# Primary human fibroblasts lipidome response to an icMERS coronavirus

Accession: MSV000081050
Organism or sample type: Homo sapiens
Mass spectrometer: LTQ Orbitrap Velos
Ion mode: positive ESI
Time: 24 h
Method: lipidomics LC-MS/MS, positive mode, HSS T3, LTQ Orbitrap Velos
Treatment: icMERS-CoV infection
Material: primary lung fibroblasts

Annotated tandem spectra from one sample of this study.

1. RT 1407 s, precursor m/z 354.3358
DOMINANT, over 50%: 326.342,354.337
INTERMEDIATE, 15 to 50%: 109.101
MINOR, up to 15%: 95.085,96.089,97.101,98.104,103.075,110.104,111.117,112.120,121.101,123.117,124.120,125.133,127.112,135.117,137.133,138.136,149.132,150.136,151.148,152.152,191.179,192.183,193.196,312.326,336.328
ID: C22H44NO2+; most likely C22H43NO2 as [M+H]+. No structure assigned.
Assigned peaks: m/z 95.085 C7H11+; m/z 97.101 C7H13+; m/z 103.075 C5H11O2+; m/z 109.101 C8H13+; m/z 111.117 C8H15+; m/z 123.117 C9H15+; m/z 137.133 C10H17+; m/z 151.148 C11H19+; m/z 312.326 C20H42NO+; m/z 326.342 C21H44NO+; m/z 354.337 C22H44NO2+ (precursor)

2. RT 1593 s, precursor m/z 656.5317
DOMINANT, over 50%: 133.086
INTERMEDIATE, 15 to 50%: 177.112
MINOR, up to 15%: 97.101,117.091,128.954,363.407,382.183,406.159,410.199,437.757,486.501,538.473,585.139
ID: C34H74NO10+; most likely C34H70O10 as [M+NH4]+. No structure assigned.
Assigned peaks: m/z 97.101 C7H13+; m/z 117.091 C6H13O2+
Possible structures for C34H70O10 [M+NH4]+ (probability): CCCCCCCCCCCCCCCCOCCOCCOCCOCCOCCOCCOCCOCCOCCO, p=46%; CCCCCCCCCCCCCCCCC(O)COCCOCCOCCOCCOCCOCCOCCOCCO, p=4%; not listed, p=50%

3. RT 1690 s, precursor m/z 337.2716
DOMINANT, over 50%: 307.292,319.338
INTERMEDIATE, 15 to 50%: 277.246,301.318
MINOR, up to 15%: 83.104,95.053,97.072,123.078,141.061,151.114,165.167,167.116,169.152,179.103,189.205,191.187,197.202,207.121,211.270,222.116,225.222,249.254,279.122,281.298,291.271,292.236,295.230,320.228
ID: Not annotated.
